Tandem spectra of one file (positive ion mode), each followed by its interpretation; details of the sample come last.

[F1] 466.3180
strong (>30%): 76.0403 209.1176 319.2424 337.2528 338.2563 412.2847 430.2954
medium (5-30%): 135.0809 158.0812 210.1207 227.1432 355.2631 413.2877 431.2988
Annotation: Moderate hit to glycocholic acid, C1(C(C)CCC(=O)NCC(=O)O)CCC2C3C(O)CC4CC(O)CCC4(C)C3CC(O)C12C; C26H43NO6 as [M+H]+. The formula is firmer than the structure. Alternative with the same formula: glycohyocholic acid (CC(CCC(=O)NCC(=O)O)C1CCC2C3C(O)C(O)C4CC(O)CCC4(C)C3CCC12C). It comes off at 490 s.
Annotated peaks: m/z 430.2954 C26H40NO4+ (2 H2O lost); m/z 412.2847 C26H38NO3+ (3 H2O lost); m/z 337.2528 C24H33O+; m/z 319.2424 C24H31+; m/z 227.1432 C16H19O+; m/z 158.0812 C7H12NO3+; m/z 76.0403 C2H6NO2+

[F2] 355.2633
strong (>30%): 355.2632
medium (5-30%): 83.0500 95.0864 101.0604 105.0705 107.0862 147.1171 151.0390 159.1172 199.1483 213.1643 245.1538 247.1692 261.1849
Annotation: C24H35O2+; most likely C24H38O4 as [M+H-2H2O]+. No structure assigned. It comes off at 494 s.
Annotated peaks: m/z 355.2632 C24H35O2+ (precursor); m/z 261.1849 C17H25O2+ (C7H10 lost); m/z 247.1692 C16H23O2+; m/z 245.1538 C16H21O2+; m/z 213.1643 C16H21+; m/z 199.1483 C15H19+; m/z 159.1172 C12H15+; m/z 147.1171 C11H15+; m/z 107.0862 C8H11+; m/z 105.0705 C8H9+; m/z 101.0604 C5H9O2+; m/z 95.0864 C7H11+; m/z 83.0500 C5H7O+

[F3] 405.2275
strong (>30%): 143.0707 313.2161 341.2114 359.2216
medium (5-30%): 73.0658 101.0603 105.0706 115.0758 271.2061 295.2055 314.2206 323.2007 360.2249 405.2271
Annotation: C23H33O6+; most likely C23H32O6 as [M+H]+. No structure assigned. It comes off at 494 s.
Annotated peaks: m/z 405.2271 C23H33O6+ (precursor); m/z 359.2216 C22H31O4+ (CH2O2 lost); m/z 341.2114 C22H29O3+ (CH2O2 + H2O lost); m/z 323.2007 C22H27O2+ (CH6O4 lost); m/z 313.2161 C21H29O2+ (C2H4O4 lost); m/z 295.2055 C21H27O+; m/z 271.2061 C19H27O+; m/z 115.0758 C6H11O2+; m/z 105.0706 C8H9+; m/z 101.0603 C5H9O2+; m/z 73.0658 C4H9O+

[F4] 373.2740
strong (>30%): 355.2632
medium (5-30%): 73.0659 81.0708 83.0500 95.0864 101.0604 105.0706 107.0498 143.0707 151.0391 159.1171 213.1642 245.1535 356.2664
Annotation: Ion formula C24H37O3+; adduct and structure open. It comes off at 495 s.
Annotated peaks: m/z 355.2632 C24H35O2+ (H2O lost); m/z 245.1535 C16H21O2+; m/z 213.1642 C16H21+; m/z 159.1171 C12H15+; m/z 151.0391 C8H7O3+; m/z 107.0498 C7H7O+; m/z 105.0706 C8H9+; m/z 101.0604 C5H9O2+; m/z 95.0864 C7H11+; m/z 83.0500 C5H7O+; m/z 81.0708 C6H9+; m/z 73.0659 C4H9O+

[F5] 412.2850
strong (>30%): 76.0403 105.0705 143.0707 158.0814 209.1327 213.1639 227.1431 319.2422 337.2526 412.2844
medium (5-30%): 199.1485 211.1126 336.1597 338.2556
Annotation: Ion formula C26H38NO3+; adduct and structure open. Possibly formed in the source. It comes off at 496 s.
Annotated peaks: m/z 412.2844 C26H38NO3+ (precursor); m/z 337.2526 C24H33O+ (C2H5NO2 lost); m/z 319.2422 C24H31+ (C2H7NO3 lost); m/z 227.1431 C16H19O+; m/z 213.1639 C16H21+; m/z 211.1126 C15H15O+; m/z 209.1327 C16H17+; m/z 199.1485 C15H19+; m/z 158.0814 C7H12NO3+; m/z 105.0705 C8H9+; m/z 76.0403 C2H6NO2+

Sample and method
Organism or sample type: Fusarium fujikuroi
Acquired on: Q Exactive
Study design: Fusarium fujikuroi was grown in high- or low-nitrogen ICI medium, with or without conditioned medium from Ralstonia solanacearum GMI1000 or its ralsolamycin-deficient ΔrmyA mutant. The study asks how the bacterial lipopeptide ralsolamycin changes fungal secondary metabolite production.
Medium: high-nitrogen ICI medium (60 mM NH4NO3)
Material: culture extract
Treatment: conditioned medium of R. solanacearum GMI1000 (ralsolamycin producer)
Project: Fusarium
